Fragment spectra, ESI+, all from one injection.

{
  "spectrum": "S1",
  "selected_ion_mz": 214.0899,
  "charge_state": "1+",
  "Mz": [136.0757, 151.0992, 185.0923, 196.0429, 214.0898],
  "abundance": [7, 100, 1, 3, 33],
  "ion": ["C8H10NO+ (C2H6OS lost)", "C9H13NO+•", "", "", "C10H16NO2S+ precursor"]
}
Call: C10H16NO2S+; most likely C10H15NO2S as [M+H]+. No structure assigned. Class: Pyridines and derivatives. RT 163 s.
Chance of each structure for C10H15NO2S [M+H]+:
  4-methoxy-3,5-dimethyl-2-(methylsulfinylmethyl)pyridine, COc1c(C)cnc(CS(C)=O)c1C 0.15
  something else 0.85

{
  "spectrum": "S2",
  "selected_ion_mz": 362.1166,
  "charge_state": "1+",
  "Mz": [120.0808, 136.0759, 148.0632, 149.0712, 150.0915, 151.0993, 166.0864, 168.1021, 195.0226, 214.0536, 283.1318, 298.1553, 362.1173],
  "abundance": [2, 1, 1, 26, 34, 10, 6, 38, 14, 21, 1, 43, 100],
  "ion": ["C8H10N+", "C8H10NO+", "", "C8H9N2O+", "C9H12NO+", "C9H13NO+•", "C9H12NO2+", "C9H14NO2+", "", "C9H12NO3S+", "", "C17H20N3O2+ (O2S lost)", "C17H20N3O4S+ precursor"]
}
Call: [M+H]+ of C17H19N3O4S. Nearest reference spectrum Omeprazole sulfone, COc1ccc2[nH]c(S(=O)(=O)Cc3ncc(C)c(OC)c3C)nc2c1; the fit is partial, so an isomer is as likely. RT 179 s.

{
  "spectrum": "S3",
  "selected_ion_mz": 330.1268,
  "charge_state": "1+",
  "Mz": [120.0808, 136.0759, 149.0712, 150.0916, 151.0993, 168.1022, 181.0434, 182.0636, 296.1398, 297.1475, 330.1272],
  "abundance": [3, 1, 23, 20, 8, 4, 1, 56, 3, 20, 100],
  "ion": ["", "", "C8H9N2O+ (*c1nc2ccc(OC)cc2[nH]1)", "C9H12NO+ (*Cc1ncc(C)c(OC)c1C)", "C9H13NO+•", "C9H14NO2+", "", "C9H12NOS+ (*SCc1ncc(C)c(OC)c1C)", "", "C17H19N3O2+•", "C17H20N3O2S+ precursor"]
}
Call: C17H19N3O2S, seen as [M+H]+. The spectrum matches Ufiprazole, COc1ccc2nc(SCc3ncc(C)c(OC)c3C)[nH]c2c1 (MSI level 2). RT 198 s.

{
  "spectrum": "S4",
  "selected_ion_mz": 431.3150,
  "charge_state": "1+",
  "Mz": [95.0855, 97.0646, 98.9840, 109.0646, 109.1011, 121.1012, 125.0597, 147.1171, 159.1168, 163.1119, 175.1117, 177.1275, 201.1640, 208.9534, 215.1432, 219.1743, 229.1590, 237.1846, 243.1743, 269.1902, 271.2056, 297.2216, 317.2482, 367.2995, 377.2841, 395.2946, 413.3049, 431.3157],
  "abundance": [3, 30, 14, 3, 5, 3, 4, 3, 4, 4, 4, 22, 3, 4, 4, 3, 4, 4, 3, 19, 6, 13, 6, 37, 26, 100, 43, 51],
  "ion": ["C7H11+", "C6H9O+", "", "", "C8H13+", "C9H13+", "C7H9O2+", "C11H15+", "C12H15+", "C11H15O+", "C12H15O+", "C12H17O+", "C15H21+", "", "C15H19O+", "", "C16H21O+", "C15H25O2+", "C17H23O+", "C19H25O+", "C19H27O+", "C21H29O+", "C21H33O2+", "C26H39O+ (CH2O2 + H2O lost)", "C27H37O+ (3 H2O lost)", "C27H39O2+ (2 H2O lost)", "C27H41O3+ (H2O lost)", "C27H43O4+ precursor"]
}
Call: [M+H]+ of C27H42O4; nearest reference CC(CCCC(C)C1CCC2C3C(O)CC4=CC(=O)CCC4(C)C3CCC12C)C(=O)O, or a close isomer. Class: Lipids and lipid-like molecules / Steroids and steroid derivatives. RT 280 s.

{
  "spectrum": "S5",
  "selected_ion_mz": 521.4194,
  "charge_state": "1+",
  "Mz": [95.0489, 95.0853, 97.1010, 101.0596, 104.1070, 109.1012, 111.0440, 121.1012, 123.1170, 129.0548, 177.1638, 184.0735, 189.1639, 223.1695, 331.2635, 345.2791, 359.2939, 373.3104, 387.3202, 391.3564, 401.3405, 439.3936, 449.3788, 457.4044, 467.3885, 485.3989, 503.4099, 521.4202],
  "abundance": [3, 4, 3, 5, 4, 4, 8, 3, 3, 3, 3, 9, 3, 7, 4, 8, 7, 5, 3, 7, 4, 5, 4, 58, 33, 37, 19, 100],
  "ion": ["C6H7O+", "C7H11+", "C7H13+", "C5H9O2+", "", "C8H13+", "C6H7O2+", "C9H13+", "C9H15+", "C6H9O3+", "C13H21+", "C9H12O4+•", "C14H21+", "C14H23O2+", "C22H35O2+", "C23H37O2+", "C24H39O2+", "C25H41O2+", "", "C26H47O2+", "C27H45O2+", "C31H51O+ (CH6O4 lost)", "C32H49O+ (H8O4 lost)", "C31H53O2+ (CH2O2 + H2O lost)", "C32H51O2+ (3 H2O lost)", "C32H53O3+ (2 H2O lost)", "C32H55O4+ (H2O lost)", "C32H57O5+ precursor"]
}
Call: Tentative composition C32H57O5+. RT 436 s.

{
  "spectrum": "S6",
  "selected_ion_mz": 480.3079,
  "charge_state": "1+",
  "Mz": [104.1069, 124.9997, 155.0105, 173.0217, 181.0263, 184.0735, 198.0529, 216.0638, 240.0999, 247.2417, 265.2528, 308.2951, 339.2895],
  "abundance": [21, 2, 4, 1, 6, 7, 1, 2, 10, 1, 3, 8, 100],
  "ion": ["C5H14NO+", "", "C3H8O5P+", "", "C5H10O5P+", "C5H15NO4P+", "", "", "C8H19NO5P+", "", "", "C20H38NO+", "C21H39O3+"]
}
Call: Ion formula C23H47NO7P+; adduct and structure open. RT 481 s.

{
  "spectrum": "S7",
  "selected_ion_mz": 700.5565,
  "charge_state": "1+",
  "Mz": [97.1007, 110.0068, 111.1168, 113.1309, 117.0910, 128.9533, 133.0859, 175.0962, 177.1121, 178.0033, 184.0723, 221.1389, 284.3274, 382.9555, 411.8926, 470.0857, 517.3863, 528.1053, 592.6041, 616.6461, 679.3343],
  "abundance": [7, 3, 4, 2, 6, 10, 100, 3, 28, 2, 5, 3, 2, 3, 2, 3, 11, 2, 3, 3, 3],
  "ion": ["C7H13+", "", "", "", "C6H13O2+", "", "C6H13O3+", "", "C8H17O4+", "", "", "", "", "", "", "", "", "", "", "", ""]
}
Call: C36H78NO11+; most likely C36H74O11 as [M+NH4]+. No structure assigned. Class: Organooxygen compounds. RT 597 s.
Chance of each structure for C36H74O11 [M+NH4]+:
  CCCCCCCCCCCCCCCCOCCOCCOCCOCCOCCOCCOCCOCCOCCOCCO 0.50
  something else 0.50

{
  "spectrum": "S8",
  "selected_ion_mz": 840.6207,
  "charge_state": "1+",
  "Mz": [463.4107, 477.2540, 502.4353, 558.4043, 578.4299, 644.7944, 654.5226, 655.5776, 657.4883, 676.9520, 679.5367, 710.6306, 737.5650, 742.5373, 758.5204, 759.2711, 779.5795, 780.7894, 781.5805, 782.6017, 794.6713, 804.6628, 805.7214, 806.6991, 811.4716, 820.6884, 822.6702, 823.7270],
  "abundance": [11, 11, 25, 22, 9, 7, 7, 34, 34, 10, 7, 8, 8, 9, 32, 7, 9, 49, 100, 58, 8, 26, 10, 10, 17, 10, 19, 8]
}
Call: No confident match or formula. RT 1054 s.

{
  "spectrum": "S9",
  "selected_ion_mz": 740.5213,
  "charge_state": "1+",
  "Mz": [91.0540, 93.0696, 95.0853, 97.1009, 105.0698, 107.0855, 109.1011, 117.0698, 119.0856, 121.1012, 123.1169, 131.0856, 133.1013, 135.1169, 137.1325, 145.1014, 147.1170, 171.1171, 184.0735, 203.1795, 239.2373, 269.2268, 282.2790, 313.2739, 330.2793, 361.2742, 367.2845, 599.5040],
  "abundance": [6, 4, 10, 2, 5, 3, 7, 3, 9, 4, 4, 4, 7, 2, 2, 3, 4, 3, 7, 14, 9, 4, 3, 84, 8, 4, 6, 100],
  "ion": ["C7H7+", "", "C7H11+", "", "C8H9+", "", "C8H13+", "", "C9H11+", "", "C9H15+", "", "C10H13+", "", "", "", "", "", "C5H15NO4P+", "C15H23+", "C16H31O+", "C20H29+", "", "C19H37O3+", "C22H36NO+", "", "C22H39O4+", "C39H67O4+"]
}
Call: Ion formula C41H75NO8P+; adduct and structure open. Class: Glycerophospholipids. RT 1145 s.

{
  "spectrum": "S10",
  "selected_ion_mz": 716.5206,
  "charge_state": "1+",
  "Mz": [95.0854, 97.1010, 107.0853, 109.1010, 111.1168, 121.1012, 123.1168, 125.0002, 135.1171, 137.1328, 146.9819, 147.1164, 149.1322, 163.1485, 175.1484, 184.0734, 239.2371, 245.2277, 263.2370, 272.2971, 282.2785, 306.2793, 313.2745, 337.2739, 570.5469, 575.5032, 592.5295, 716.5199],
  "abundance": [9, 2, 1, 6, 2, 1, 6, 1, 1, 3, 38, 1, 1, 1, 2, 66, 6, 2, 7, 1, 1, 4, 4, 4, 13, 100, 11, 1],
  "ion": ["C7H11+", "", "", "C8H13+", "", "", "C9H15+", "", "", "", "", "", "", "", "", "C5H15NO4P+", "C16H31O+", "", "C18H31O+", "", "", "C20H36NO+", "", "", "C35H72NO4+", "C37H67O4+", "C37H70NO4+", "C39H75NO8P+ precursor"]
}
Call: Ion formula C39H75NO8P+; adduct and structure open. Class: Glycerophospholipids. RT 1156 s.

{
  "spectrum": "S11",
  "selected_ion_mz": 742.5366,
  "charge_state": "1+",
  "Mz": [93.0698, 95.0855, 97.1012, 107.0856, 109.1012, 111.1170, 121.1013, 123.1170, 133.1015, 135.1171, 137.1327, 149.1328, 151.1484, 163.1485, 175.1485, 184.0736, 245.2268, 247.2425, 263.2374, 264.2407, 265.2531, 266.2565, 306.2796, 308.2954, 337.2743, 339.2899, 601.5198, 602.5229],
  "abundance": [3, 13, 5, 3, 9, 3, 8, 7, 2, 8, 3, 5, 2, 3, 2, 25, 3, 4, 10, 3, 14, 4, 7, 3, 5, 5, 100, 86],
  "ion": ["", "C7H11+", "C7H13+", "", "C8H13+", "", "C9H13+", "C9H15+", "", "C10H15+", "", "C11H17+", "", "", "", "C5H15NO4P+", "", "C18H31+", "C18H31O+", "", "C18H33O+", "", "C20H36NO+", "", "C21H37O3+", "C21H39O3+", "C39H69O4+", ""]
}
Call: Ion formula C41H77NO8P+; adduct and structure open. Class: Glycerophospholipids. RT 1166 s.

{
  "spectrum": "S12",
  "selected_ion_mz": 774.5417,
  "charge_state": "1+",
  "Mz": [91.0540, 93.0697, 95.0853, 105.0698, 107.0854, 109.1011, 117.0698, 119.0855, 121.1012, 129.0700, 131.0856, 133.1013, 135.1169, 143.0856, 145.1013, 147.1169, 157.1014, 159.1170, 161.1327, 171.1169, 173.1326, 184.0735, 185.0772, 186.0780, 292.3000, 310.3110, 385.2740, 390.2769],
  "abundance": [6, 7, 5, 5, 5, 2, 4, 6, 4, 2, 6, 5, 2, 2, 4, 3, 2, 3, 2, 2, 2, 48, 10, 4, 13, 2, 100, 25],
  "ion": ["C7H7+", "C7H9+", "C7H11+", "C8H9+", "C8H11+", "", "", "C9H11+", "", "", "C10H11+", "C10H13+", "", "", "C11H13+", "", "", "", "", "", "", "C5H15NO4P+", "", "", "C20H38N+", "", "C25H37O3+", "C20H41NO4P+"]
}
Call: Ion formula C45H77NO7P+; adduct and structure open. Class: Glycerophospholipids. RT 1182 s.

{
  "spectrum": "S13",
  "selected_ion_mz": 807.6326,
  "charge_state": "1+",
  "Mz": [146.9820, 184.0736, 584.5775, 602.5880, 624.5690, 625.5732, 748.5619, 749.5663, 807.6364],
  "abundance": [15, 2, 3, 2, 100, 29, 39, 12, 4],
  "ion": ["C2H5NaO4P+", "", "", "", "", "", "C42H80NNaO6P+ (C3H9N lost)", "", "C45H89N2NaO6P+ precursor"]
}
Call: [M+Na]+ of SM 40:2;O2, C45H89N2O6P. RT 1329 s.

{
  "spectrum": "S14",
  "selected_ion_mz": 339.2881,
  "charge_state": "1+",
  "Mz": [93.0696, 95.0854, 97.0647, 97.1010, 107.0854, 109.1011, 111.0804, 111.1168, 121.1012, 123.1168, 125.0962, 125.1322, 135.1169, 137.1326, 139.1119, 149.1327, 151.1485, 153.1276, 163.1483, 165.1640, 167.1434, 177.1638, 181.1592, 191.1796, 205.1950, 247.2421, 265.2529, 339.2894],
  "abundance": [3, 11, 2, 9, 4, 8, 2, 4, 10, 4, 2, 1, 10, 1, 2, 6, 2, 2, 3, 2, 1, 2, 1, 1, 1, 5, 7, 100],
  "ion": ["C7H9+", "C7H11+", "C6H9O+", "C7H13+", "C8H11+", "C8H13+", "C7H11O+", "C8H15+", "C9H13+", "C9H15+", "C8H13O+", "C9H17+", "C10H15+", "C10H17+", "C9H15O+", "C11H17+", "C11H19+", "C10H17O+", "C12H19+", "C12H21+", "C11H19O+", "C13H21+", "C12H21O+", "C14H23+", "C15H25+", "C18H31+ (C3H8O3 lost)", "C18H33O+ (C3H6O2 lost)", "C21H39O3+ precursor"]
}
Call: Ion formula C21H39O3+; adduct and structure open. RT 1394 s.

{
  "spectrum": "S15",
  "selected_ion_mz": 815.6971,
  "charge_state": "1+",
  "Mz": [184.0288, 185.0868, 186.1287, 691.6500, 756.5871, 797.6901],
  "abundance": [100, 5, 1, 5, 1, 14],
  "ion": ["C8H9O3P+•", "", "", "", "", "C47H94N2O5P+ (H2O lost)"]
}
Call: Ion formula C47H96N2O6P+; adduct and structure open. RT 1425 s.

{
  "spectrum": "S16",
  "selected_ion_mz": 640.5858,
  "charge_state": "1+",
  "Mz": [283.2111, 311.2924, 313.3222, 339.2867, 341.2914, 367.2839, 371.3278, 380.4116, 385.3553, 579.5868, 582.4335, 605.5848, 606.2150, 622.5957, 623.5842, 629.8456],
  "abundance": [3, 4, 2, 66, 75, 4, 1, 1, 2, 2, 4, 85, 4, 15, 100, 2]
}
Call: Ion formula C39H78NO5+; adduct and structure open. Class: Glycerolipids. RT 1449 s.

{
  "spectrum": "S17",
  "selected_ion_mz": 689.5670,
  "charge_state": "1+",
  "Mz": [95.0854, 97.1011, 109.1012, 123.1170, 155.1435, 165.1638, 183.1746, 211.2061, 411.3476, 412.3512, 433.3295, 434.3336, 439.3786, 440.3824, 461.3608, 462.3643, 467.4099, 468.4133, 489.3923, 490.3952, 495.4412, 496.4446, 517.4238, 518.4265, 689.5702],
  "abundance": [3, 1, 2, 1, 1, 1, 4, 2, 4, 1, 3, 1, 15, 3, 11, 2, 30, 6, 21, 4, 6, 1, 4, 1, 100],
  "ion": ["C7H11+", "", "C8H13+", "", "", "", "C12H23O+", "C14H27O+", "C25H47O4+", "", "C25H46NaO4+", "", "C27H51O4+", "", "C27H50NaO4+", "", "C29H55O4+", "", "C29H54NaO4+", "", "", "", "C31H58NaO4+", "", "C41H78NaO6+ precursor"]
}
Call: Tentative composition C41H78NaO6+. RT 1502 s.

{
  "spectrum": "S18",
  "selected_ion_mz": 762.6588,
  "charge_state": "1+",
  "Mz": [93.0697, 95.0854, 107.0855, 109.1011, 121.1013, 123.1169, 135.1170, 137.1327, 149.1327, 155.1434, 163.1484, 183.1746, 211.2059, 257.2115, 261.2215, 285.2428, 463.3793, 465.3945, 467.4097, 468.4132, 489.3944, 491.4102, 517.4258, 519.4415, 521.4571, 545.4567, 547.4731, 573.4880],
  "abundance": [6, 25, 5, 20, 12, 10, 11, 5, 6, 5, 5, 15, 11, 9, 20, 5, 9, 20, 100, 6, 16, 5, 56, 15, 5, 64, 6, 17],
  "ion": ["C7H9+", "C7H11+", "C8H11+", "C8H13+", "C9H13+", "C9H15+", "C10H15+", "C10H17+", "C11H17+", "C10H19O+", "C12H19+", "C12H23O+", "C14H27O+", "C15H29O3+", "C18H29O+", "C17H33O3+", "C29H51O4+", "C29H53O4+", "C29H55O4+", "", "C31H53O4+", "C31H55O4+", "C33H57O4+", "C33H59O4+", "C33H61O4+", "C35H61O4+", "C35H63O4+", "C37H65O4+"]
}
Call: [M+NH4]+ of TG 44:3, C47H84O6 (rule-based lipid annotation). RT 1524 s.

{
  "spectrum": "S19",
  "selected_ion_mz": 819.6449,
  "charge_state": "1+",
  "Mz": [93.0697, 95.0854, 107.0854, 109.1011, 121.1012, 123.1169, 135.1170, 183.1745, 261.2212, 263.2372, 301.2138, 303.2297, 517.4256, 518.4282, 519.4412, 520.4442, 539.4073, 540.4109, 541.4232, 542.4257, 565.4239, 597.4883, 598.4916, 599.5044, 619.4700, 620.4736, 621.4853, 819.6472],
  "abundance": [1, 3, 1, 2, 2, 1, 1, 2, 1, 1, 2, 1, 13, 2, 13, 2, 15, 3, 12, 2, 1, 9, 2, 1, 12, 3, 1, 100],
  "ion": ["C7H9+", "C7H11+", "C8H11+", "C8H13+", "C9H13+", "C9H15+", "C10H15+", "C12H23O+", "C18H29O+", "C18H31O+", "C18H30NaO2+", "C18H32NaO2+", "", "", "", "", "", "", "", "", "", "", "", "", "C39H64NaO4+", "", "", "C51H88NaO6+ precursor"]
}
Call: C51H88NaO6+; most likely C51H88O6 as [M+Na]+. No structure assigned. Class: Glycerolipids. RT 1533 s.

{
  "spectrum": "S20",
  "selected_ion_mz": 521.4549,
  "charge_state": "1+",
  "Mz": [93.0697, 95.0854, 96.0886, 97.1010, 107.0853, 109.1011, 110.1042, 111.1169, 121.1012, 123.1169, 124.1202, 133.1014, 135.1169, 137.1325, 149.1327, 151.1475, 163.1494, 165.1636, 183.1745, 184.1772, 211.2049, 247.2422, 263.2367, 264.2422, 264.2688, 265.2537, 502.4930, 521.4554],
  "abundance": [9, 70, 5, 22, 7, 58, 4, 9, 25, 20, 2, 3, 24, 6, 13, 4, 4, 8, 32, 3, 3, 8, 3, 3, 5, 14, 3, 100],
  "ion": ["C7H9+", "C7H11+", "", "C7H13+", "C8H11+", "C8H13+", "", "C8H15+", "C9H13+", "C9H15+", "", "", "C10H15+", "C10H17+", "C11H17+", "C11H19+", "", "C12H21+", "C12H23O+", "", "C14H27O+", "C18H31+", "", "", "", "C18H33O+", "", "C33H61O4+ precursor"]
}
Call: Ion formula C33H61O4+; adduct and structure open. Class: Glycerolipids. RT 1551 s.

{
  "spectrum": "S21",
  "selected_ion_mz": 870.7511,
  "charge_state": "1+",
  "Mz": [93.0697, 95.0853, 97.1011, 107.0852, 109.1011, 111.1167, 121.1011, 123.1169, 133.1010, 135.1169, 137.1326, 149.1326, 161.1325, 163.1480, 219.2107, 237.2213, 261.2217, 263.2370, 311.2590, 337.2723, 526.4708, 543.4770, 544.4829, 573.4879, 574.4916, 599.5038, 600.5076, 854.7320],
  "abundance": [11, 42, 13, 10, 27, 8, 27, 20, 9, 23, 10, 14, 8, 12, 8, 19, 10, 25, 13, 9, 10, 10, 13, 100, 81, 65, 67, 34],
  "ion": ["C7H9+", "C7H11+", "C7H13+", "C8H11+", "C8H13+", "C8H15+", "C9H13+", "C9H15+", "C10H13+", "C10H15+", "C10H17+", "C11H17+", "C12H17+", "C12H19+", "C16H27+", "C16H29O+", "C18H29O+", "C18H31O+", "C19H35O3+", "C21H37O3+", "", "C36H63O3+", "C36H64O3+•", "C37H65O4+", "", "C39H67O4+", "", "C55H98O6+•"]
}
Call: Lipid: TG 52:5 (C55H96O6, [M+NH4]+). Sum composition; the individual chains are not resolved. RT 1594 s.

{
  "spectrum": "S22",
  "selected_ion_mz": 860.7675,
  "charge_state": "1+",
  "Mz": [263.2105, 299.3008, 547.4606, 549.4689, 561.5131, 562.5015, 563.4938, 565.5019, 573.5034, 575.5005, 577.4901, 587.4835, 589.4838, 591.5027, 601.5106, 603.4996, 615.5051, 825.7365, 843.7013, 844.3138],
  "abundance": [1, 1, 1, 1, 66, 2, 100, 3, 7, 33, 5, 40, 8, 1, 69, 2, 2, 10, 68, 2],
  "ion": ["", "", "", "", "C36H67NO3+•", "", "C35H65NO4+•", "", "", "C37H67O4+", "", "", "C37H65O5+", "", "", "", "", "C54H97O5+ (H2O + NH3 lost)", "", ""]
}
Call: Ion formula C54H102NO6+; adduct and structure open. Class: Glycerolipids. RT 1636 s.

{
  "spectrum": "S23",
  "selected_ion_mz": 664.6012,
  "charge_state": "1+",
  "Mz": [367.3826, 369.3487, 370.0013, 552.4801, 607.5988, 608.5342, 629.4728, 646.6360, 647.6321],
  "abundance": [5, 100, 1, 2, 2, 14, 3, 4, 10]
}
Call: Fragments are those of a cholesteryl ester. Mass fits CE 18:3, C45H74O2, as [M+NH4]+. The chain is known only by its carbons and double bonds. RT 1666 s.

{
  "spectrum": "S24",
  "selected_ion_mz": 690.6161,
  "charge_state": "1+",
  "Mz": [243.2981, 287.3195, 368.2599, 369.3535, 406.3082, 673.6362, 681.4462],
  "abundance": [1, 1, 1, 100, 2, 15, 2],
  "ion": ["", "", "", "C27H45+", "", "", ""]
}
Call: cholesteryl ester; CE 20:4; C47H76O2; [M+NH4]+. The chain is known only by its carbons and double bonds. RT 1678 s.

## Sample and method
Organism: Homo sapiens
Instrument: LTQ Velos ETD
Sample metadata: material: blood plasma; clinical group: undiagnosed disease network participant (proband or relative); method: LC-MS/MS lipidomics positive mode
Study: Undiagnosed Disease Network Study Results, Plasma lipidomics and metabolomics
